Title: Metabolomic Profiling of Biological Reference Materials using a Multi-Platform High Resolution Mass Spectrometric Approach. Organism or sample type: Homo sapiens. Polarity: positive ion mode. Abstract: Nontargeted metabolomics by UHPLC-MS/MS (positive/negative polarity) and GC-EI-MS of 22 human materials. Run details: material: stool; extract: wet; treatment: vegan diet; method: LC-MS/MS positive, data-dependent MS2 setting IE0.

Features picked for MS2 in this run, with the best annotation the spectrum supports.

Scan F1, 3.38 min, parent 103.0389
+++ (above 25% of base peak) | 56.9651; 57.0338 [C3H5O+]; 84.9597; 85.0284 [C4H5O2+]; 103.0389 [C4H7O3+ precursor]
++ (5-25%) | 57.0702; 60.0446; 61.0287 [C2H5O2+]; 72.9370; 90.9477
+ (below 5%) | 71.0493; 75.0444 [C3H7O2+]
ID: C4H7O3+; most likely C4H6O3 as [M+H]+. No structure assigned. (p = 0.99).
Structure candidates for C4H6O3 [M+H]+, most likely first: Acetoacetic acid, CC(=O)CC(=O)O 0.09; O=C1CC(O)CO1 0.06; 3,4-dihydroxybut-3-en-2-one, CC(=O)C(O)=CO 0.05; none of these 0.80

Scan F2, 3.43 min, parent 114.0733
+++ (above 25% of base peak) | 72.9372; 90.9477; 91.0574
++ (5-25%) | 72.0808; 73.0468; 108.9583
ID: Not annotated.

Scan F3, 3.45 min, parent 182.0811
+++ (above 25% of base peak) | 87.0440 [C4H7O2+]; 96.0443 [C5H6NO+]; 182.0811 [C9H12NO3+ precursor]
++ (5-25%) | 139.9821
+ (below 5%) | 116.9661
ID: Ion formula C9H12NO3+; adduct and structure open. (p = 0.98).
Structure candidates for C9H11NO3 [M+H]+, most likely first: 4-(4-oxo-1-pyridinyl)butanoic acid, O=C(O)CCCn1ccc(=O)cc1 0.37; O=C([O-])CCC[n+]1cccc(O)c1 (in silico) 0.03; none of these 0.60

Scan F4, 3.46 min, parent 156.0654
+++ (above 25% of base peak) | 84.0444 [C4H6NO+]; 156.0655 [C7H10NO3+ precursor]
++ (5-25%) | 82.0652 [C5H8N+]; 110.0601 [C6H8NO+]; 128.0706 [C6H10NO2+]
+ (below 5%) | 110.0238 [C5H4NO2+]; 138.0552 [C7H8NO2+]; 138.0663
ID: Ion formula C7H10NO3+; adduct and structure open. (p = 1.00)

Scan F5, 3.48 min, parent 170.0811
+++ (above 25% of base peak) | 152.0706 [C8H10NO2+]; 170.0812 [C8H12NO3+ precursor]
++ (5-25%) | 134.0600 [C8H8NO+]
ID: pyridoxine, Cc1ncc(CO)c(CO)c1O; C8H11NO3, [M+H]+. No standard was run. Class: Pyridines and derivatives. (p = 0.90).
Structure candidates for C8H11NO3 [M+H]+, most likely first: pyridoxine, Cc1ncc(CO)c(CO)c1O 0.90; none of these 0.10

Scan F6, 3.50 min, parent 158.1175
+++ (above 25% of base peak) | 58.0654 [C3H8N+]; 101.0597 [C5H9O2+]; 112.1121 [C7H14N+]; 125.0025; 140.1070 [C8H14NO+]; 158.1176 [C8H16NO2+ precursor]
++ (5-25%) | 55.0546 [C4H7+]; 82.0651 [C5H8N+]; 97.0076; 102.0913 [C5H12NO+]; 106.9920; 111.9684; 123.1168; 129.9790
ID: Ion formula C8H16NO2+; adduct and structure open. (p = 0.99)

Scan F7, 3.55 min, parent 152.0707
+++ (above 25% of base peak) | 134.0601 [C8H8NO+]; 152.0704 [C8H10NO2+ precursor]
++ (5-25%) | 107.9600; 110.0600 [C6H8NO+]; 124.0757 [C7H10NO+]
+ (below 5%) | 92.9004
ID: Ion formula C8H10NO2+; adduct and structure open. (p = 1.00).
Structure candidates for C8H11NO3 [M+H-H2O]+, most likely first: pyridoxine, Cc1ncc(CO)c(CO)c1O 0.30; none of these 0.70

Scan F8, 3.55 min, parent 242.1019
+++ (above 25% of base peak) | 100.0757 [C5H10NO+]; 125.0233 [C6H5O3+]; 224.0914 [C11H14NO4+]; 242.1016 [C11H16NO5+ precursor]
++ (5-25%) | 55.0546 [C4H7+]; 83.0491 [C5H7O+]; 101.0599 [C5H9O2+]; 132.9548; 142.0500 [C6H8NO3+]; 182.0813 [C9H12NO3+]; 196.0972 [C10H14NO3+]; 206.0802 [C11H12NO3+]; 218.9782; 231.8986
ID: C11H16NO5+; most likely C11H15NO5 as [M+H]+. No structure assigned. (p = 0.94)

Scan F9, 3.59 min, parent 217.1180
+++ (above 25% of base peak) | 74.0600 [C3H8NO+]; 116.0706 [C5H10NO2+ (*N1CCCC1C(=O)O)]; 217.1188 [C9H17N2O4+ precursor]
++ (5-25%) | 70.0653 [C4H8N+ pyrrolinium (proline/pyrrolidine immonium)]; 154.0863 [C8H12NO2+]; 199.1073 [C9H15N2O3+]
ID: H-thr-pro-oh, C9H16N2O4, [M+H]+, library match (level 2). SMILES OC(C)C(N)C(=O)N1CCCC1C(=O)O Regioisomers cannot be ruled out by MS2. Class: Organic acids and derivatives > Carboxylic acids and derivatives.

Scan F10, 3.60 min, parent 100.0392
+++ (above 25% of base peak) | 72.0445 [C3H6NO+]; 100.0393 [C4H6NO2+ precursor]
++ (5-25%) | 55.0182 [C3H3O+]; 56.0498 [C3H6N+]; 77.0084
+ (below 5%) | 55.0545; 57.9351; 58.9980; 59.0494; 72.0809; 82.0137; 82.0287 [C4H4NO+]; 82.0650; 83.0127 [C4H3O2+]
ID: Ion formula C4H6NO2+; adduct and structure open. (p = 1.00).
Structure candidates for C4H5NO2 [M+H]+, most likely first: Succinimide, O=C1CCC(=O)N1 0.11; none of these 0.89

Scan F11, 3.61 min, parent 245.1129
+++ (above 25% of base peak) | 116.0706 [C5H10NO2+]; 227.1024 [C10H15N2O4+]; 245.1129 [C10H17N2O5+ precursor]
++ (5-25%) | 70.0652 [C4H8N+]; 120.1594; 123.9613; 167.0812 [C8H11N2O2+]; 179.0825; 181.0974 [C9H13N2O2+]; 191.0815 [C10H11N2O2+]; 197.0923 [C9H13N2O3+]; 199.1086 [C9H15N2O3+]; 209.0924 [C10H13N2O3+]
ID: Ion formula C10H17N2O5+; adduct and structure open. (p = 0.99).
Structure candidates for C10H16N2O5 [M+H]+, most likely first: Glu-Pro, NC(CCC(=O)O)C(=O)N1CCCC1C(=O)O 0.24; none of these 0.76

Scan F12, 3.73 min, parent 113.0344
+++ (above 25% of base peak) | 70.0288 [C3H4NO+]; 113.0345 [C4H5N2O2+ precursor]
++ (5-25%) | 96.0080 [C4H2NO2+]
+ (below 5%) | 57.0338 [C3H5O+]; 67.0543; 69.0448 [C3H5N2+]; 71.9292; 71.9402; 72.9371; 95.0128; 95.0238 [C4H3N2O+]
ID: C4H5N2O2+; most likely C4H4N2O2 as [M+H]+. No structure assigned. (p = 0.95).
Structure candidates for C4H4N2O2 [M+H]+, most likely first: Uracil, O=c1cc[nH]c(=O)[nH]1 0.31; none of these 0.69

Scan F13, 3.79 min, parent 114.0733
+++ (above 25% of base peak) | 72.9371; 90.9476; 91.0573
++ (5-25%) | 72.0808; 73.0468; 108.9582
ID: Unassigned.

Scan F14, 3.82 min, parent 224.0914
+++ (above 25% of base peak) | 101.0597 [C5H9O2+]; 124.0392 [C6H6NO2+]; 224.0914 [C11H14NO4+ precursor]
++ (5-25%) | 55.0545 [C4H7+]; 83.0490 [C5H7O+]; 156.9974; 178.0862 [C10H12NO2+]; 199.0441
+ (below 5%) | 59.0494 [C3H7O+]; 116.9661; 139.9823; 201.0598
ID: C11H14NO4+; most likely C11H14NO4 as [M]+. No structure assigned. (p = 0.89).
Structure candidates for C11H14NO4 [M]+, most likely first: O=C(O)CCCC[n+]1cccc(C(=O)O)c1 (in silico) 0.20; none of these 0.80

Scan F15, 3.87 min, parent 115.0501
+++ (above 25% of base peak) | 55.9347; 87.0553 [C3H7N2O+]; 115.0501 [C4H7N2O2+ precursor]
++ (5-25%) | 57.9350; 59.0494 [C3H7O+]; 72.9372; 73.9298; 73.9376; 87.0916; 90.9476; 91.9482; 92.0562
+ (below 5%) | 69.0335
ID: C4H7N2O2+; most likely C4H6N2O2 as [M+H]+. No structure assigned. (p = 0.97).
Structure candidates for C4H6N2O2 [M+H]+, most likely first: 2,5-Diketopiperazine, OC1=NCC(O)=NC1 0.07; Dioxy-creatinine, CN1CC(O)=NC1=O 0.07; none of these 0.86

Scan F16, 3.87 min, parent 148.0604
+++ (above 25% of base peak) | 84.0444 [C4H6NO+]; 102.0549 [C4H8NO2+]; 130.0499 [C5H8NO3+]
++ (5-25%) | 148.0604 [C5H10NO4+ precursor]
ID: Neutral formula C5H9NO4 ([M+H]+); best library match glutamic acid, SMILES O=C(O)CCC(N)C(=O)O.

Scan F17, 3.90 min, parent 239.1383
+++ (above 25% of base peak) | 101.0597 [C5H9O2+]; 139.0865 [C7H11N2O+]; 239.1385 [C12H19N2O3+ precursor]
++ (5-25%) | 55.0545 [C4H7+]; 83.0490 [C5H7O+]; 195.0738
+ (below 5%) | 89.0597; 94.0217; 98.0212; 121.0758 [C7H9N2+]; 142.0470; 162.8901; 221.0147; 229.0403
ID: Ion formula C12H19N2O3+; adduct and structure open. (p = 0.97)

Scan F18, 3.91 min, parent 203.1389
+++ (above 25% of base peak) | 62.0602 [C2H8NO+]; 102.0914 [C5H12NO+]; 103.0945; 115.0867 [C5H11N2O+]; 128.1070 [C7H14NO+]; 203.1396 [C9H19N2O3+ precursor]
++ (5-25%) | 70.0653 [C4H8N+]; 84.0808 [C5H10N+]; 112.0756 [C6H10NO+]; 126.0916 [C7H12NO+]; 130.0864 [C6H12NO2+]; 157.1336 [C8H17N2O+]; 167.1180 [C9H15N2O+]; 186.1130 [C9H16NO3+]
ID: C9H19N2O3+; most likely C9H18N2O3 as [M+H]+. No structure assigned. Class: Carboxylic acids and derivatives. (p = 0.86)

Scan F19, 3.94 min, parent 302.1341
+++ (above 25% of base peak) | 256.1289 [C11H18N3O4+]; 302.1342 [C12H20N3O6+ precursor]
++ (5-25%) | 70.0652 [C4H8N+]
ID: C12H20N3O6+; most likely C12H19N3O6 as [M+H]+. No structure assigned. Class: Carboxylic acids and derivatives. (p = 0.80)

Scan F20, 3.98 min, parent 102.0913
+++ (above 25% of base peak) | 60.0446 [C2H6NO+]; 87.0679; 102.0913 [C5H12NO+ precursor]
++ (5-25%) | 56.0498 [C3H6N+]; 58.0654 [C3H8N+]; 74.0600 [C3H8NO+]; 84.0444; 84.0808 [C5H10N+]; 84.0885; 85.0283; 97.0076
+ (below 5%) | 56.0579; 74.0965 [C4H12N+]; 78.9971
ID: Ion formula C5H12NO+; adduct and structure open. (p = 1.00)
